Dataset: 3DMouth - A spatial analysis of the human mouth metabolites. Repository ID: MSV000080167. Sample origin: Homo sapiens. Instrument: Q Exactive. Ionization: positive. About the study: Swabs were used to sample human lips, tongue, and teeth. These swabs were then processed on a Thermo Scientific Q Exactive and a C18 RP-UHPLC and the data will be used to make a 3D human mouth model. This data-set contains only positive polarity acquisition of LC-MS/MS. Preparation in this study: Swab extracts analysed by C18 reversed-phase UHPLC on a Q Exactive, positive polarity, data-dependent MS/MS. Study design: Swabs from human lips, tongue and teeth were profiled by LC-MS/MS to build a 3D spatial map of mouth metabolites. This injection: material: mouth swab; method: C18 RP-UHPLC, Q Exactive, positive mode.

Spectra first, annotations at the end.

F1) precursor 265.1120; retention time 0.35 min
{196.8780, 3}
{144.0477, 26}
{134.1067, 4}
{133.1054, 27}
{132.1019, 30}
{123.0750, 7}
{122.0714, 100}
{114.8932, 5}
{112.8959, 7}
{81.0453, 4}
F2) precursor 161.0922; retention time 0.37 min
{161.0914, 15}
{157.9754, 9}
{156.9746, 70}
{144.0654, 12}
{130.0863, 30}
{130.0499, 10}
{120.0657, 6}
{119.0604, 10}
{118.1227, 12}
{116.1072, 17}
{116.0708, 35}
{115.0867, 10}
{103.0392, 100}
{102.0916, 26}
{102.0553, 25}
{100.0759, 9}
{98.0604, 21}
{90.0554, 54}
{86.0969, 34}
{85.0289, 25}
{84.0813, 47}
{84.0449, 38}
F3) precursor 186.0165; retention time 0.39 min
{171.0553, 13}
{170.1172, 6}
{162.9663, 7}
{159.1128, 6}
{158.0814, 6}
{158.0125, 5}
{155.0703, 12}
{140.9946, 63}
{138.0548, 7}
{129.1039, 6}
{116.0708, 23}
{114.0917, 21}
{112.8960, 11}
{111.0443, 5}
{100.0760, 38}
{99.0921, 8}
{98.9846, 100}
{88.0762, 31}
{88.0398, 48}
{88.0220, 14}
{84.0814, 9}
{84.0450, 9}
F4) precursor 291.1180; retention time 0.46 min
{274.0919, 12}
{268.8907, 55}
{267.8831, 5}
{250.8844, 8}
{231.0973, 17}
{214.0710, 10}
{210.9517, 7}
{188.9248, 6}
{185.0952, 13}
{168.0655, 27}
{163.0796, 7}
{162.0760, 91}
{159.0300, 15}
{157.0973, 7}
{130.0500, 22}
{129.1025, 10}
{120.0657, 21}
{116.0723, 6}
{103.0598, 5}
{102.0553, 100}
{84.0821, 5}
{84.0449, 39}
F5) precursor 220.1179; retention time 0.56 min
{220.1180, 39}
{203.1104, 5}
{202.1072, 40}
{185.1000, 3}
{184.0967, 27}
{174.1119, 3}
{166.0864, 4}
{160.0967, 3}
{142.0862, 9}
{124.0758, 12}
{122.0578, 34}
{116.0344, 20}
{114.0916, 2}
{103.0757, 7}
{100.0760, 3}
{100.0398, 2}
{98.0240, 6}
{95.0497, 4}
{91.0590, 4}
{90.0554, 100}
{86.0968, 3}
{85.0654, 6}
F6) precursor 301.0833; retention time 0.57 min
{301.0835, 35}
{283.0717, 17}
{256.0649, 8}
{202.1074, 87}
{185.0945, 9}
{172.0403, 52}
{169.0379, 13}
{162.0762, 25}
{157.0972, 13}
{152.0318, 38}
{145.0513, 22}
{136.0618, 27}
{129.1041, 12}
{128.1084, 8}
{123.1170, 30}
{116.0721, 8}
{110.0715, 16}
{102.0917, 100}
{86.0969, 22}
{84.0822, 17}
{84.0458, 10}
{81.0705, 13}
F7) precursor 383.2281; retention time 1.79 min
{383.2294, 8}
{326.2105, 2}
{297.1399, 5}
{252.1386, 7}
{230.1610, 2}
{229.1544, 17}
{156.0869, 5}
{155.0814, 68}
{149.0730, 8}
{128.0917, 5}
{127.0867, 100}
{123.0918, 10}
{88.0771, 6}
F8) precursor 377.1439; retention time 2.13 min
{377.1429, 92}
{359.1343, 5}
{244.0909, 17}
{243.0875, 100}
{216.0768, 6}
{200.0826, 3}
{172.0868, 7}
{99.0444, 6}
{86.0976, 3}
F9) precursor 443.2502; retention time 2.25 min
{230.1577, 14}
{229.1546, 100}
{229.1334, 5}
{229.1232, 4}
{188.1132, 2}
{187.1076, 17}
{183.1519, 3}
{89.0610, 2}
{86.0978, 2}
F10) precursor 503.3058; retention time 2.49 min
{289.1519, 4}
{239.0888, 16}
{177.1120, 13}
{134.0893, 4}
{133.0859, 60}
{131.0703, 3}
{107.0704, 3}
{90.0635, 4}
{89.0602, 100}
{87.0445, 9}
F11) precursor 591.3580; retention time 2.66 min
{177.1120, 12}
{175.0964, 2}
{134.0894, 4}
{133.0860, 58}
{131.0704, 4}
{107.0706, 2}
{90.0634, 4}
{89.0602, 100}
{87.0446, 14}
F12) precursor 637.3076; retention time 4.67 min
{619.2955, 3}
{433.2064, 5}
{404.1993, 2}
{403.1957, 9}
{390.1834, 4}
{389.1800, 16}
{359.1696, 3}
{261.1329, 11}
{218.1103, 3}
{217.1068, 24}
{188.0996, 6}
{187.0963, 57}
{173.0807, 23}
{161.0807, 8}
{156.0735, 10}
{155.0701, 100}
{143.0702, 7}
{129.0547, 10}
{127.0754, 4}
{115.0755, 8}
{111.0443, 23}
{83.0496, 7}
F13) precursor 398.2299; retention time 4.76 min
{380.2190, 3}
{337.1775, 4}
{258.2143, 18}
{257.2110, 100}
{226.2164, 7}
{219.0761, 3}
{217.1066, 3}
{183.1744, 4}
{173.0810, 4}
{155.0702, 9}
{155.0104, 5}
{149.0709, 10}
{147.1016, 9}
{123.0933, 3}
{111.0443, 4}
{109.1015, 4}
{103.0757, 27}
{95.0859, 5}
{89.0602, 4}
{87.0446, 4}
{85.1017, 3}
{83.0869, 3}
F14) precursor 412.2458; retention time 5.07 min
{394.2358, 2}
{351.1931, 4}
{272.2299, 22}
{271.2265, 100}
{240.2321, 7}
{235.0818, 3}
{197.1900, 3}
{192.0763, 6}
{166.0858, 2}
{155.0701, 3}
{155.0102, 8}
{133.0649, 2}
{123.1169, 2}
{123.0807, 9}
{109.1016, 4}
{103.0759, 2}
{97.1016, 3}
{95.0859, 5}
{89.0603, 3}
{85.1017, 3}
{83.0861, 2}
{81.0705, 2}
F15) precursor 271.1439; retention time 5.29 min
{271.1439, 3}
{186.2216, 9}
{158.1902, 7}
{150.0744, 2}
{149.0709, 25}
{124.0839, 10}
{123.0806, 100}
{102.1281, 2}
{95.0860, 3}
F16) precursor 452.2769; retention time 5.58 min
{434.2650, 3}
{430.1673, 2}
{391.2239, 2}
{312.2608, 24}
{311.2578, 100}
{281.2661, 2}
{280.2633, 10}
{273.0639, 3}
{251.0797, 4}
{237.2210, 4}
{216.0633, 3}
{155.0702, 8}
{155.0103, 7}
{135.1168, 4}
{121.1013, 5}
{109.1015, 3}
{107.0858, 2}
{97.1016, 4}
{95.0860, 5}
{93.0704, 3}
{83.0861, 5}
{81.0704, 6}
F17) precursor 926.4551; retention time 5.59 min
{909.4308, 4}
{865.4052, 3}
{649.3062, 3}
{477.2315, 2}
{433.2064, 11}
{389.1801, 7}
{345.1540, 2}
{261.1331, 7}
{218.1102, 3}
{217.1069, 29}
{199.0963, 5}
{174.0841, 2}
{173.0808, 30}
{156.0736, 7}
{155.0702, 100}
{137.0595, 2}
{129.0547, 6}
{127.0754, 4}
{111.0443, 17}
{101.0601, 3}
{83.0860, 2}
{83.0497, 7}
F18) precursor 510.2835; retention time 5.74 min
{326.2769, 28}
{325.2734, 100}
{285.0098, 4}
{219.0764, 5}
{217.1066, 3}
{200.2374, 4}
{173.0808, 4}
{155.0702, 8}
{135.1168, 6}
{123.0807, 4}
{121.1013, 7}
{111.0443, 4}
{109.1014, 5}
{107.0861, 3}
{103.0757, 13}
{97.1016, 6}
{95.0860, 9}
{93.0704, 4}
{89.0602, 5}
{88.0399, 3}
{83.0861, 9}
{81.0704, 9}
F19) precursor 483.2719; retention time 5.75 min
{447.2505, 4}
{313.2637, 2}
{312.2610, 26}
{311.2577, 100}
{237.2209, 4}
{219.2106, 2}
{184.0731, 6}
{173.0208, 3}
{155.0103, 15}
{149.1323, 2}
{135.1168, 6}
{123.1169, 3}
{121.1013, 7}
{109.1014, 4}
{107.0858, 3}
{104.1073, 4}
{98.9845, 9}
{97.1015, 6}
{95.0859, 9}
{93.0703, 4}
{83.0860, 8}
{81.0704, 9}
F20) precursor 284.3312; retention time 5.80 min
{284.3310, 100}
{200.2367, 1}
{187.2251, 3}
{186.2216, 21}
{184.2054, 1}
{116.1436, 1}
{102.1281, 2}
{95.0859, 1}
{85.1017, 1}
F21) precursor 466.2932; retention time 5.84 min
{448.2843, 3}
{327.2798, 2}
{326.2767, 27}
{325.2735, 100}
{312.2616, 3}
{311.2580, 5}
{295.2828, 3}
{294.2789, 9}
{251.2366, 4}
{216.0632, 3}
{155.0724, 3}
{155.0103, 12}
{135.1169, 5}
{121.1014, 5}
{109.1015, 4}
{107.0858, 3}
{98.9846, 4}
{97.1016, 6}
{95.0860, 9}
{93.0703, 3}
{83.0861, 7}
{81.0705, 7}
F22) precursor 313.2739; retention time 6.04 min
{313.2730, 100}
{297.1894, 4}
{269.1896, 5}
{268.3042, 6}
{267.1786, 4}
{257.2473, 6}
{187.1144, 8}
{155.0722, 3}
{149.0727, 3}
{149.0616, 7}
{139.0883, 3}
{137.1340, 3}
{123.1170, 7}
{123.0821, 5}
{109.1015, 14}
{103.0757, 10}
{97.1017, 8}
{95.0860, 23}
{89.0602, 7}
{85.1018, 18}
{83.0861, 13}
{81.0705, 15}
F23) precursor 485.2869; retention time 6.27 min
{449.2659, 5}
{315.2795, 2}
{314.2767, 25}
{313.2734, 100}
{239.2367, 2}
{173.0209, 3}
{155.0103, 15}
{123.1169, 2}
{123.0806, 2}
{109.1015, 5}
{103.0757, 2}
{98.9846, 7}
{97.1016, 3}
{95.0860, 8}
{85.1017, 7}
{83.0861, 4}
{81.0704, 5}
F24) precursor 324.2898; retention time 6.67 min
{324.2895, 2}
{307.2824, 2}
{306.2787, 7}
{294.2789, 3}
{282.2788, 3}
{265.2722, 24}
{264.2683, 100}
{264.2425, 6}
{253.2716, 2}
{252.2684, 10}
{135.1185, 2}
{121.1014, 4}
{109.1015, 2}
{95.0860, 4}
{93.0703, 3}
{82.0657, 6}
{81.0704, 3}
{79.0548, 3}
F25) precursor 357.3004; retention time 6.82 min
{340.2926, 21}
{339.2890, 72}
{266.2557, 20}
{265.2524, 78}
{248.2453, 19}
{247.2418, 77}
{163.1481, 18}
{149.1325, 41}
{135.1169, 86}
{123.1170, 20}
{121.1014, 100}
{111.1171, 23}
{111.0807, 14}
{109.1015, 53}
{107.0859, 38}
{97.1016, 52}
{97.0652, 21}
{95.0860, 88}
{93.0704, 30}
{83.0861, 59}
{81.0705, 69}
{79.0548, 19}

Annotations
F1 (265.1120): Ion formula C12H17N4OS+; adduct and structure open. Likely class: Diazines.
Annotated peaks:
  122.0714 = C6H8N3+
  144.0477 = C6H10NOS+
F2 (161.0922): C6H13N2O3+; most likely C6H12N2O3 as [M+H]+. No structure assigned.
Annotated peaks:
  84.0449 = C4H6NO+ (loss of C2H7NO2)
  84.0813 = C5H10N+ (loss of CH3NO3)
  85.0289 = C4H5O2+ (loss of C2H8N2O)
  86.0969 = C5H12N+ (loss of CHNO3)
  90.0554 = C3H8NO2+ (loss of C3H5NO)
  98.0604 = C5H8NO+ (loss of CH5NO2)
  100.0759 = C5H10NO+ (loss of CH3NO2)
  102.0553 = C4H8NO2+ (loss of C2H5NO)
  102.0916 = C5H12NO+ (loss of CHNO2)
  103.0392 = C4H7O3+ (loss of C2H6N2)
  115.0867 = C5H11N2O+ (loss of CH2O2)
  116.0708 = C5H10NO2+ (loss of CH3NO)
  120.0657 = C4H10NO3+ (loss of C2H3N)
  130.0499 = C5H8NO3+ (loss of CH5N)
  144.0654 = C6H10NO3+ (loss of NH3)
  161.0914 = precursor
F3 (186.0165): C3H9NO6P+; most likely C3H8NO6P as [M+H]+. No structure assigned.
Annotated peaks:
  88.0398 = C3H6NO2+ (loss of H3PO4)
  98.9846 = H4O4P+ (loss of C3H5NO2)
  140.9946 = C2H6O5P+ (loss of CH3NO)
Ranked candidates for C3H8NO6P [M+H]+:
  (3-amino-2-hydroxy-3-oxopropyl) dihydrogen phosphate, NC(=O)C(O)COP(=O)(O)O 0.31
  O-phosphoserine, NC(COP(=O)(O)O)C(=O)O 0.04
  none of these 0.65
F4 (291.1180): C11H19N2O7+; most likely C11H18N2O7 as [M+H]+. No structure assigned. Likely class: Carboxylic acids and derivatives. Estimated probability 0.99.
Annotated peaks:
  84.0449 = C4H6NO+
  102.0553 = C4H8NO2+
  120.0657 = C4H10NO3+
  129.1025 = C6H13N2O+
  130.0500 = C5H8NO3+
  157.0973 = C7H13N2O2+
  159.0300 = C6H7O5+
  162.0760 = C6H12NO4+
  168.0655 = C8H10NO3+
  214.0710 = C9H12NO5+ (loss of C2H7NO2)
  231.0973 = C9H15N2O5+ (loss of C2H4O2)
  274.0919 = C11H16NO7+ (loss of NH3)
F5 (220.1179): Level 2: pantothenic acid | C9H17NO5 | [M+H]+ | CC(C)(CO)C(O)C(=O)NCCC(=O)O. Compound class: Organooxygen compounds.
Annotated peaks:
  85.0654 = C5H9O+
  86.0968 = C5H12N+
  90.0554 = C3H8NO2+
  95.0497 = C6H7O+
  98.0240 = C4H4NO2+
  100.0398 = C4H6NO2+
  103.0757 = C5H11O2+ (*C(O)C(C)(C)CO)
  116.0344 = C4H6NO3+ (*C(=O)NCCC(=O)O)
  124.0758 = C7H10NO+ (loss of C2H8O4)
  142.0862 = C7H12NO2+ (loss of C2H6O3)
  160.0967 = C7H14NO3+ (*CNC(=O)C(O)C(C)(C)CO)
  166.0864 = C9H12NO2+ (loss of 3 H2O)
  174.1119 = C8H16NO3+ (loss of CH2O2)
  184.0967 = C9H14NO3+ (loss of 2 H2O)
  202.1072 = C9H16NO4+ (loss of H2O)
  220.1180 = precursor
F6 (301.0833): C10H18N2NaO5S+; most likely C10H18N2O5S as [M+Na]+. No structure assigned. Likely class: Carboxylic acids and derivatives. This ion alone may not settle the call. Estimated probability 0.91.
Annotated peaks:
  81.0705 = C6H9+
  86.0969 = C5H12N+
  102.0917 = C5H12NO+
  123.1170 = C9H15+
  152.0318 = C5H7NNaO3+
  157.0972 = C7H13N2O2+
  162.0762 = C6H12NO4+
  172.0403 = C5H11NNaO2S+
  202.1074 = C9H16NO4+ (loss of CH2NNaOS)
  283.0717 = C10H16N2NaO4S+ (loss of H2O)
  301.0835 = precursor
F7 (383.2281): C18H31N4O5+; most likely C18H30N4O5 as [M+H]+. No structure assigned. Likely class: Polypeptides. Estimated probability 0.99.
Annotated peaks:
  123.0918 = C7H11N2+
  127.0867 = C6H11N2O+
  229.1544 = C11H21N2O3+
  252.1386 = C17H18NO+
  383.2294 = precursor
Ranked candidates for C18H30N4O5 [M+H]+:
  CC(C)CC(NC(=O)C1CCCN1C(=O)C1CCCN1C(=O)CN)C(=O)O (in silico) 0.08
  CCC(C)C(NC(=O)C1CCCN1C(=O)C1CCCN1C(=O)CN)C(=O)O (in silico) 0.08
  none of these 0.84
F8 (377.1439): Putatively Riboflavin (C17H20N4O6, [M+H]+): Cc1cc2nc3c(=O)[nH]c(=O)nc-3n(CC(O)C(O)C(O)CO)c2cc1C. Belongs to Organoheterocyclic compounds / Pteridines and derivatives.
Annotated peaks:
  99.0444 = C5H7O2+
  172.0868 = C10H10N3+
  200.0826 = C11H10N3O+
  216.0768 = C11H10N3O2+
  359.1343 = C17H19N4O5+ (loss of H2O)
  377.1429 = precursor
F9 (443.2502): C20H35N4O7+; most likely C20H34N4O7 as [M+H]+. No structure assigned. Estimated probability 0.92.
Annotated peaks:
  187.1076 = C8H15N2O3+
  229.1334 = C14H17N2O+
  229.1546 = C11H21N2O3+
Ranked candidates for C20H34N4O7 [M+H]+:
  CC(C)CC(NC(=O)C1CCCN1C(=O)C(NC(=O)C(N)CC(=O)O)C(C)C)C(=O)O (in silico) 0.07
  CCC(C)C(NC(=O)C1CCCN1C(=O)C(NC(=O)C(N)CC(=O)O)C(C)C)C(=O)O (in silico) 0.04
  none of these 0.89
F10 (503.3058): Level 2: undecaethylene glycol | C22H46O12 | [M+H]+ | OCCOCCOCCOCCOCCOCCOCCOCCOCCOCCOCCO. (Organic oxygen compounds > Organooxygen compounds).
Annotated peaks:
  87.0445 = C4H7O2+
  89.0602 = C4H9O2+ (*CCOCCO)
  107.0704 = C4H11O3+ (*OCCOCCO)
  131.0703 = C6H11O3+
  177.1120 = C8H17O4+ (*CCOCCOCCOCCO)
F11 (591.3580): [M+H]+, C26H54O14, OCCOCCOCCOCCOCCOCCOCCOCCOCCOCCOCCOCCOCCO, HO-PEG13-OH [level 2].
Annotated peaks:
  87.0446 = C4H7O2+
  89.0602 = C4H9O2+ (*CCOCCO)
  131.0704 = C6H11O3+
  175.0964 = C8H15O4+
  177.1120 = C8H17O4+ (*CCOCCOCCOCCO)
F12 (637.3076): C29H49O15+; most likely C29H48O15 as [M+H]+. No structure assigned. Estimated probability 0.78.
Annotated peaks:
  83.0496 = C5H7O+
  111.0443 = C6H7O2+
  115.0755 = C6H11O2+
  129.0547 = C6H9O3+
  143.0702 = C7H11O3+
  161.0807 = C7H13O4+
  173.0807 = C8H13O4+
  187.0963 = C9H15O4+
  217.1068 = C10H17O5+
  261.1329 = C12H21O6+
  389.1800 = C18H29O9+
  403.1957 = C19H31O9+
  433.2064 = C20H33O10+
Ranked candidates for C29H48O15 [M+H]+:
  COC(=O)CCCCC(=O)OCCOCCOC(=O)CCCCC(=O)OCCOCCOC(=O)CCCCC(=O)OCCO (in silico) 0.13
  none of these 0.87
F13 (398.2299): [M+H]+ of LPE 12:0, C17H36NO7P (rule-based lipid annotation). Branching and the place of the chain on the backbone are not determined.
Annotated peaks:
  87.0446 = C4H7O2+
  89.0602 = C4H9O2+
  95.0859 = C7H11+
  103.0757 = C5H11O2+
  109.1015 = C8H13+
  111.0443 = C6H7O2+
  147.1016 = C7H15O3+
  155.0104 = C3H8O5P+
  183.1744 = C12H23O+
  226.2164 = C14H28NO+
  257.2110 = C15H29O3+
  337.1775 = C15H30O6P+ (loss of C2H7NO)
F14 (412.2458): [M+H]+ of LPE 13:0, C18H38NO7P (rule-based lipid annotation). The spectrum gives chain length, not branching or attachment site.
Annotated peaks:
  95.0859 = C7H11+
  123.0807 = C8H11O+
  155.0102 = C3H8O5P+
  240.2321 = C15H30NO+
  271.2265 = C16H31O3+
  351.1931 = C16H32O6P+ (loss of C2H7NO)
F15 (271.1439): Ion formula probably C16H19N2O2+.
Annotated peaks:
  123.0806 = C8H11O+
  149.0709 = C8H9N2O+
  271.1439 = precursor
F16 (452.2769): LPE 16:1, C21H42NO7P, [M+H]+; lysophosphatidylethanolamine by its class-specific fragments.
Annotated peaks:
  81.0704 = C6H9+
  83.0861 = C6H11+
  95.0860 = C7H11+
  121.1013 = C9H13+
  155.0103 = C3H8O5P+
  237.2210 = C16H29O+
  280.2633 = C18H34NO+
  311.2578 = C19H35O3+
F17 (926.4551): Unknown.
F18 (510.2835): Ion formula C23H45NO9P+; adduct and structure open. Likely class: Glycerophospholipids. Estimated probability 0.95.
Annotated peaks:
  81.0704 = C6H9+
  83.0861 = C6H11+
  89.0602 = C4H9O2+
  93.0704 = C7H9+
  95.0860 = C7H11+
  97.1016 = C7H13+
  103.0757 = C5H11O2+
  109.1014 = C8H13+
  121.1013 = C9H13+
  135.1168 = C10H15+
  325.2734 = C20H37O3+
F19 (483.2719): C22H44O9P+; most likely C22H43O9P as [M+H]+. No structure assigned. Likely class: Glycerophospholipids. Estimated probability 0.96.
Annotated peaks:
  81.0704 = C6H9+
  83.0860 = C6H11+
  95.0859 = C7H11+
  97.1015 = C7H13+
  98.9845 = H4O4P+
  109.1014 = C8H13+
  121.1013 = C9H13+
  135.1168 = C10H15+
  155.0103 = C3H8O5P+
  311.2577 = C19H35O3+
  447.2505 = C22H40O7P+ (loss of 2 H2O)
F20 (284.3312): Ion formula probably C19H42N+.
Annotated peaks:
  102.1281 = C6H16N+
  186.2216 = C12H28N+ (loss of C7H14)
  284.3310 = precursor
F21 (466.2932): [M+H]+ of LPE 17:1, C22H44NO7P (rule-based lipid annotation). Double-bond position and branching are not determined.
Annotated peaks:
  81.0705 = C6H9+
  83.0861 = C6H11+
  95.0860 = C7H11+
  97.1016 = C7H13+
  121.1014 = C9H13+
  135.1169 = C10H15+
  155.0103 = C3H8O5P+
  251.2366 = C17H31O+
  294.2789 = C19H36NO+
  311.2580 = C19H35O3+
  325.2735 = C20H37O3+
F22 (313.2739): Ion formula C19H37O3+; adduct and structure open. May be an in-source fragment.
Annotated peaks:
  81.0705 = C6H9+
  83.0861 = C6H11+
  85.1018 = C6H13+
  95.0860 = C7H11+
  97.1017 = C7H13+
  103.0757 = C5H11O2+
  109.1015 = C8H13+
  123.1170 = C9H15+
  257.2473 = C16H33O2+ (loss of C3H4O)
  313.2730 = precursor
F23 (485.2869): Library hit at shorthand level: LPG 16:0 | C22H45O9P | [M+H]+. Branching and the place of the chain on the backbone are not determined. (lysophosphatidylglycerol).
Annotated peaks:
  109.1015 = C8H13+
  155.0103 = C3H8O5P+
  173.0209 = C3H10O6P+
  239.2367 = C16H31O+
  313.2734 = C19H37O3+
  449.2659 = C22H42O7P+ (loss of 2 H2O)
F24 (324.2898): Ion formula C20H38NO2+; adduct and structure open. Likely class: Sphingolipids.
Annotated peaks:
  82.0657 = C5H8N+
  252.2684 = C17H34N+ (loss of C3H4O2)
  264.2683 = C18H34N+ (loss of C2H4O2)
  306.2787 = C20H36NO+ (loss of H2O)
  324.2895 = precursor
F25 (357.3004): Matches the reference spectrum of MG 18:1: C21H40O4, ion [M+H]+. Belongs to monoacylglycerol.
Annotated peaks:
  81.0705 = C6H9+
  83.0861 = C6H11+
  93.0704 = C7H9+
  95.0860 = C7H11+
  97.0652 = C6H9O+
  97.1016 = C7H13+
  107.0859 = C8H11+
  109.1015 = C8H13+
  111.0807 = C7H11O+
  111.1171 = C8H15+
  121.1014 = C9H13+
  123.1170 = C9H15+
  135.1169 = C10H15+
  149.1325 = C11H17+
  163.1481 = C12H19+
  247.2418 = C18H31+
  265.2524 = C18H33O+ (loss of C3H8O3)
  339.2890 = C21H39O3+ (loss of H2O)
